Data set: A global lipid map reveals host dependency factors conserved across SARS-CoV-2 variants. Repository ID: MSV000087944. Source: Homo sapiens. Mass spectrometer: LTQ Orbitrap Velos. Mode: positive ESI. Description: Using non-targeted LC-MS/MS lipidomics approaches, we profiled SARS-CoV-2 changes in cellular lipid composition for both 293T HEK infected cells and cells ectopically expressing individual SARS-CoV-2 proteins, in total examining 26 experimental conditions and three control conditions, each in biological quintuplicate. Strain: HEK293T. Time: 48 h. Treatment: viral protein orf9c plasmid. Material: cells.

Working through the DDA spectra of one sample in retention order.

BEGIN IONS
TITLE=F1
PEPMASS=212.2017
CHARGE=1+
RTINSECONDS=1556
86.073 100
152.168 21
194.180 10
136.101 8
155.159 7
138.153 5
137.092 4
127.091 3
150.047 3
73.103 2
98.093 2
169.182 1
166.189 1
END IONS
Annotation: The ion is C13H26NO+. Confidence 0.94.

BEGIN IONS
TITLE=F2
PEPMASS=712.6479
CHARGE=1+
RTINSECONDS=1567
467.411 100 C29H55O4+
495.443 80 C31H59O4+
439.380 79 C27H51O4+
523.473 47 C33H63O4+ loss of C10H23NO2
95.086 21 C7H11+
109.102 17 C8H13+
211.207 17 C14H27O+
183.175 14 C12H23O+
239.239 11 C16H31O+
123.117 9 C9H15+
97.102 8 C7H13+
155.144 8 C10H19O+
694.698 7
137.133 4 C10H17+
665.842 3
409.292 3
102.888 3
533.089 3
537.519 2
285.244 2
110.055 2
104.942 2
END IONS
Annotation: Lipid: TG 40:0 (C43H82O6, [M+NH4]+).

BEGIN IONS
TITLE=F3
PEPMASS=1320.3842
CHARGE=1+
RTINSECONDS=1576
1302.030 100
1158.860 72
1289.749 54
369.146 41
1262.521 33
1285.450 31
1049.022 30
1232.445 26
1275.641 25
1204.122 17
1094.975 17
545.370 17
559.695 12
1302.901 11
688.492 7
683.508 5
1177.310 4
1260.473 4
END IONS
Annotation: Unknown.

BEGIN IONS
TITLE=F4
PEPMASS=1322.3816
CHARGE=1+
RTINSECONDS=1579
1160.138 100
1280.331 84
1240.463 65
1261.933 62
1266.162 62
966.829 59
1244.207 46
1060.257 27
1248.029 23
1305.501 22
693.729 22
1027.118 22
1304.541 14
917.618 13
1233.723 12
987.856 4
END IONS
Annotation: No confident match or formula.

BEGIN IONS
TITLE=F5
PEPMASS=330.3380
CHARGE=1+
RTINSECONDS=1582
312.326 100 C20H42NO+ loss of H2O
312.935 9
263.065 8
228.211 7
271.279 7
269.260 5
268.282 4
294.270 3
104.096 3
173.022 3
169.054 3
77.069 3
137.117 2
END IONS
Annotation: The ion is C20H44NO2+. Confidence 0.98.

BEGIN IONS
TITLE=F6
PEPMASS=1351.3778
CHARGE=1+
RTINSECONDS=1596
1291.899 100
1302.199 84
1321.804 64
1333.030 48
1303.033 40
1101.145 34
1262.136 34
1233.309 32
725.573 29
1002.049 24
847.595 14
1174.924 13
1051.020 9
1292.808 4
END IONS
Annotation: No annotation.

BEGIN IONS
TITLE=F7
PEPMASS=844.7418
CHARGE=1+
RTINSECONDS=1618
573.491 100 C37H65O4+
547.474 60 C35H63O4+
95.086 59 C7H11+
545.460 59 C35H61O4+
549.490 59 C35H65O4+
599.507 49 C39H67O4+
109.102 48 C8H13+
121.102 47 C9H13+
571.475 34 C37H63O4+
135.118 32 C10H15+
521.458 29 C33H61O4+
123.117 27 C9H15+
237.223 24 C16H29O+
575.506 23 C37H67O4+
268.302 21 C18H38N+
149.133 21 C11H17+
97.102 20 C7H13+
261.223 18 C18H29O+
311.260 18 C19H35O3+
107.086 17 C8H11+
93.070 17 C7H9+
601.524 17
END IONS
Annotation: The ion is C53H98NO6+. Confidence 1.00.

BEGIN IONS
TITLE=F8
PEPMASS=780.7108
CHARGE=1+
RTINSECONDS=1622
535.474 100 C34H63O4+
507.443 79 C32H59O4+
495.443 72 C31H59O4+
563.506 64 C36H67O4+
481.427 56 C30H57O4+
521.458 55 C33H61O4+
509.458 51 C32H61O4+
95.086 44 C7H11+
109.102 32 C8H13+
549.490 21 C35H65O4+
97.102 20 C7H13+
577.521 19 C37H69O4+
211.207 19 C14H27O+
123.117 19 C9H15+
239.238 13 C16H31O+
251.238 13 C17H31O+
121.102 13 C9H13+
111.117 12 C8H15+
135.117 12 C10H15+
183.175 11 C12H23O+
137.133 11 C10H17+
237.223 11 C16H29O+
END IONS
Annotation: Level 3: TG 45:1 | C48H90O6 | [M+NH4]+. Sum composition; the individual chains are not resolved.

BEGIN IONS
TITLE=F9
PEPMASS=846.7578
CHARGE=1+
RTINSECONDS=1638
575.506 100 C37H67O4+
547.475 76 C35H63O4+
237.222 17 C16H29O+
95.086 14 C7H11+
135.117 12 C10H15+
265.254 12 C18H33O+
121.102 12 C9H13+
109.102 11 C8H13+
97.102 9 C7H13+
603.537 9 C39H71O4+
577.521 8 C37H69O4+
123.117 8 C9H15+
219.212 6 C16H27+
149.133 6 C11H17+
111.117 5 C8H15+
339.291 5 C21H39O3+
573.490 5 C37H65O4+
137.133 4 C10H17+
311.260 4 C19H35O3+
247.243 4
549.490 3
107.086 3
END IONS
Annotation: Level 3: TG 50:3 | C53H96O6 | [M+NH4]+.

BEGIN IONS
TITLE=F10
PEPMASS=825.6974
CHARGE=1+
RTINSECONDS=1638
825.698 100 C51H94NaO6+ (precursor)
549.490 10 C35H65O4+
571.472 10 C35H64NaO4+
543.441 9 C33H60NaO4+
521.459 9 C33H61O4+
597.488 6 C37H66NaO4+
575.506 5 C37H67O4+
569.457 5 C35H62NaO4+
547.475 4 C35H63O4+
550.493 2
625.519 2 C39H70NaO4+
522.462 2
237.222 2 C16H29O+
572.475 2
603.538 2 C39H71O4+
577.521 1
544.444 1
95.088 1
265.254 1 C18H33O+
599.503 1 C37H68NaO4+
598.492 1
135.119 1
END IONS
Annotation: Ion C51H94NaO6+, likely [M+Na]+ of C51H94O6; structure open. Confidence 0.98.

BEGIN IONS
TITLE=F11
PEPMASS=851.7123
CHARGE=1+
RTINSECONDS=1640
851.713 100 C53H96NaO6+ (precursor)
597.488 12 C37H66NaO4+
575.506 12 C37H67O4+
569.456 10 C35H62NaO4+
547.474 10 C35H63O4+
549.490 3 C35H65O4+
595.471 2 C37H64NaO4+
571.472 2 C35H64NaO4+
623.503 2 C39H68NaO4+
576.509 2
601.521 2
598.491 2
573.490 2
548.478 1
237.222 1 C16H29O+
570.460 1
265.254 1 C18H33O+
95.088 1
625.520 1
603.539 1 C39H71O4+
599.503 1 C37H68NaO4+
135.120 1
END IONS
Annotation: Ion C53H96NaO6+, likely [M+Na]+ of C53H96O6; structure open. Class: Glycerolipids. Confidence 0.96.

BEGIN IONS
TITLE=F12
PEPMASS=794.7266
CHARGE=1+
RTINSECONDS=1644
523.475 100 C33H63O4+
521.490 65
549.514 62
495.480 19 C32H63O3+
551.523 16
577.543 11
777.623 6
493.537 3
579.564 2
END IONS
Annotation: The ion is C49H96NO6+. Class: Glycerolipids. Confidence 0.99.

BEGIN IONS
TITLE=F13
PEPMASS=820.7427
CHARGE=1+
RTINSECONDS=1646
549.490 100 C35H65O4+
547.474 74 C35H63O4+
575.506 47 C37H67O4+
523.474 42 C33H63O4+
268.301 37 C18H38N+
521.459 37 C33H61O4+
95.086 31 C7H11+
577.521 28 C37H69O4+
109.102 21 C8H13+
121.102 20 C9H13+
135.117 18 C10H15+
313.275 17 C19H37O3+
237.222 16 C16H29O+
123.117 15 C9H15+
97.102 13 C7H13+
239.238 13 C16H31O+
219.212 12 C16H27+
211.206 11 C14H27O+
311.260 10 C19H35O3+
137.133 10 C10H17+
269.305 10
265.254 9 C18H33O+
END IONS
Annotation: The ion is C51H98NO6+. Confidence 1.00.

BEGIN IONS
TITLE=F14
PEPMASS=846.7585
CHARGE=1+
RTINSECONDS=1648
575.506 100 C37H67O4+
549.490 82 C35H65O4+
573.490 76 C37H65O4+
547.475 61 C35H63O4+
95.086 39 C7H11+
601.522 30 C39H69O4+
109.102 26 C8H13+
121.102 23 C9H13+
135.118 21 C10H15+
577.521 21 C37H69O4+
523.475 19 C33H63O4+
339.291 19 C21H39O3+
237.223 18 C16H29O+
123.117 18 C9H15+
97.102 16 C7H13+
313.275 15 C19H37O3+
603.537 15 C39H71O4+
239.238 15 C16H31O+
265.254 14 C18H33O+
311.259 13 C19H35O3+
137.133 12 C10H17+
149.133 11 C11H17+
END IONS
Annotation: [M+NH4]+ of TG 50:3, C53H96O6 (rule-based lipid annotation).

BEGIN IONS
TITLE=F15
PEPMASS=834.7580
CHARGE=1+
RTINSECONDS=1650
535.475 100 C34H63O4+
563.506 83 C36H67O4+
549.490 74 C35H65O4+
589.522 48 C38H69O4+
561.490 39 C36H65O4+
575.506 36 C37H67O4+
95.086 31 C7H11+
109.102 20 C8H13+
265.254 16 C18H33O+
97.102 16 C7H13+
121.102 15 C9H13+
135.118 15 C10H15+
237.223 13 C16H29O+
123.117 13 C9H15+
251.238 13 C17H31O+
111.117 10 C8H15+
547.475 9 C35H63O4+
521.459 9 C33H61O4+
149.133 8 C11H17+
211.207 8 C14H27O+
137.133 8 C10H17+
603.538 8 C39H71O4+
END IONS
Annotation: triacylglycerol; TG 49:2; C52H96O6; [M+NH4]+.

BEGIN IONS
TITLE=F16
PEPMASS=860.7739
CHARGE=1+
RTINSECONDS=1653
561.491 100 C36H65O4+
589.522 88 C38H69O4+
575.506 87 C37H67O4+
95.086 21 C7H11+
135.118 18 C10H15+
121.102 18 C9H13+
265.254 17 C18H33O+
237.223 16 C16H29O+
109.102 15 C8H13+
251.238 15 C17H31O+
97.102 13 C7H13+
149.133 10 C11H17+
563.506 9 C36H67O4+
123.117 9 C9H15+
111.117 8 C8H15+
137.133 6 C10H17+
603.538 6 C39H71O4+
219.212 6 C16H27+
339.291 6 C21H39O3+
547.475 5 C35H63O4+
233.228 5 C17H29+
107.086 5 C8H11+
END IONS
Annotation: triacylglycerol; TG 51:3; C54H98O6; [M+NH4]+.

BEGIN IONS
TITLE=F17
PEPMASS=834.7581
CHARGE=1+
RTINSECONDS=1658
563.506 100 C36H67O4+
561.490 88 C36H65O4+
549.490 84 C35H65O4+
535.474 74 C34H63O4+
575.506 36 C37H67O4+
95.086 34 C7H11+
589.521 29 C38H69O4+
109.102 25 C8H13+
577.521 24 C37H69O4+
135.117 22 C10H15+
121.102 21 C9H13+
537.490 20 C34H65O4+
97.102 17 C7H13+
237.222 17 C16H29O+
123.117 16 C9H15+
239.238 14 C16H31O+
251.238 13 C17H31O+
265.254 13 C18H33O+
313.275 12 C19H37O3+
137.133 11 C10H17+
149.133 11 C11H17+
547.475 11 C35H63O4+
END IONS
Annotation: triacylglycerol; TG 49:2; C52H96O6; [M+NH4]+.

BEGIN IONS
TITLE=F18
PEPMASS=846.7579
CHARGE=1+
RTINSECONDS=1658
577.522 100 C37H69O4+
573.490 46 C37H65O4+
547.475 43 C35H63O4+
95.086 23 C7H11+
109.102 15 C8H13+
523.474 15 C33H63O4+
575.506 15 C37H67O4+
313.275 15 C19H37O3+
265.254 13 C18H33O+
239.238 11 C16H31O+
121.102 11 C9H13+
135.117 10 C10H15+
123.117 9 C9H15+
551.506 9 C35H67O4+
549.490 9 C35H65O4+
97.102 8 C7H13+
339.290 6 C21H39O3+
217.196 5 C16H25+
107.086 5 C8H11+
137.133 5 C10H17+
93.070 5 C7H9+
111.117 5 C8H15+
END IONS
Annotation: [M+NH4]+ of TG 50:3, C53H96O6 (rule-based lipid annotation).

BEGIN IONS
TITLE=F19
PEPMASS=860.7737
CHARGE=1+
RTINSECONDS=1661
561.490 100 C36H65O4+
575.506 91 C37H67O4+
563.506 78 C36H67O4+
589.522 77 C38H69O4+
587.506 69 C38H67O4+
95.086 51 C7H11+
109.102 36 C8H13+
121.102 31 C9H13+
549.490 29 C35H65O4+
135.117 26 C10H15+
601.521 23 C39H69O4+
123.117 22 C9H15+
97.102 21 C7H13+
577.521 20 C37H69O4+
265.254 20 C18H33O+
339.291 19 C21H39O3+
313.275 18 C19H37O3+
251.238 17 C17H31O+
149.133 14 C11H17+
603.537 13 C39H71O4+
237.222 13 C16H29O+
239.238 13 C16H31O+
END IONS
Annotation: Level 3: TG 51:3 | C54H98O6 | [M+NH4]+.

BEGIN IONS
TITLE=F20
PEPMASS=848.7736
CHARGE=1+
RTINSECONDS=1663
549.491 100 C35H65O4+
550.494 39
577.522 32 C37H69O4+
575.506 30 C37H67O4+
603.538 29 C39H71O4+
265.254 19 C18H33O+
95.086 19 C7H11+
578.525 15
109.102 13 C8H13+
604.541 13
576.510 13
97.102 11 C7H13+
121.102 8 C9H13+
135.118 8 C10H15+
123.117 8 C9H15+
237.223 7 C16H29O+
211.207 7 C14H27O+
111.117 6 C8H15+
247.243 5 C18H31+
239.238 5 C16H31O+
137.133 5 C10H17+
149.133 4 C11H17+
END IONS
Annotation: [M+NH4]+ of TG 50:2, C53H98O6 (rule-based lipid annotation).

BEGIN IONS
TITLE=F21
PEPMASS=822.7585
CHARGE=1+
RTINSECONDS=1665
549.490 100 C35H65O4+
523.474 83 C33H63O4+
577.522 79 C37H69O4+
95.086 24 C7H11+
109.102 16 C8H13+
551.506 15 C35H67O4+
239.238 14 C16H31O+
265.254 14 C18H33O+
211.207 13 C14H27O+
97.102 11 C7H13+
123.117 10 C9H15+
111.117 6 C8H15+
550.494 6
137.133 6 C10H17+
135.117 5 C10H15+
578.525 5
121.102 4 C9H13+
524.478 4
313.275 4
247.243 3
237.222 3
151.149 3
END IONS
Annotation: [M+NH4]+ of TG 48:1, C51H96O6 (rule-based lipid annotation).

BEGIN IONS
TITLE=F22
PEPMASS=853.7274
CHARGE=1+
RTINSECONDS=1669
853.730 100 C53H98NaO6+ (precursor)
549.491 12 C35H65O4+
571.473 12
597.488 9 C37H66NaO4+
575.506 8 C37H67O4+
599.504 7
577.522 7 C37H69O4+
94.859 5
625.520 3 C39H70NaO4+
603.538 3 C39H71O4+
572.476 3
550.494 2
576.509 2
598.491 2
265.254 2 C18H33O+
94.971 2
578.525 2
600.507 1
95.088 1
239.238 1 C16H31O+
109.104 1
237.222 1 C16H29O+
END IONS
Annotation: Ion formula probably C53H98NaO6+.

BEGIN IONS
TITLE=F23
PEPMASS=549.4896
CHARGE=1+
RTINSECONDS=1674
549.491 100 C35H65O4+ (precursor)
95.086 61 C7H11+
109.102 39 C8H13+
121.102 35 C9H13+
97.102 33 C7H13+
135.118 30 C10H15+
123.118 25 C9H15+
137.133 16 C10H17+
219.212 14 C16H27+
237.223 14 C16H29O+
111.117 14 C8H15+
239.238 14 C16H31O+
149.133 13 C11H17+
313.275 11 C19H37O3+
111.081 9 C7H11O+
107.086 8 C8H11+
93.070 7 C7H9+
139.113 6 C9H15O+
211.207 6 C14H27O+
265.254 5 C18H33O+
163.149 5 C12H19+
125.097 5 C8H13O+
END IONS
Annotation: The ion is C35H65O4+. Confidence 0.99.

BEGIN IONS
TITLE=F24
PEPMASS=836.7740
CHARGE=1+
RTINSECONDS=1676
537.490 100 C34H65O4+
563.506 99 C36H67O4+
577.521 66 C37H69O4+
549.490 62 C35H65O4+
591.537 35 C38H71O4+
565.521 32 C36H69O4+
95.086 29 C7H11+
109.102 22 C8H13+
97.102 14 C7H13+
265.254 14 C18H33O+
123.117 14 C9H15+
239.238 12 C16H31O+
111.117 9 C8H15+
137.133 8 C10H17+
135.117 7 C10H15+
535.474 7 C34H63O4+
121.102 7 C9H13+
211.207 5 C14H27O+
151.149 5 C11H19+
237.222 5 C16H29O+
605.553 4 C39H73O4+
247.243 4 C18H31+
END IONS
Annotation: triacylglycerol; TG 49:1; C52H98O6; [M+NH4]+.

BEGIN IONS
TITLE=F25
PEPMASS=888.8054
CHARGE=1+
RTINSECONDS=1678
589.522 100 C38H69O4+
603.537 42 C39H71O4+
265.254 18 C18H33O+
95.086 17 C7H11+
109.102 11 C8H13+
135.117 11 C10H15+
575.506 10 C37H67O4+
121.102 10 C9H13+
617.553 10 C40H73O4+
97.102 9 C7H13+
251.238 8 C17H31O+
123.117 6 C9H15+
149.133 5 C11H17+
111.117 5 C8H15+
339.290 5 C21H39O3+
247.243 5 C18H31+
601.521 4 C39H69O4+
591.538 4
151.149 3
107.086 3
137.133 3
163.149 3
END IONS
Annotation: Level 3: TG 53:3 | C56H102O6 | [M+NH4]+.
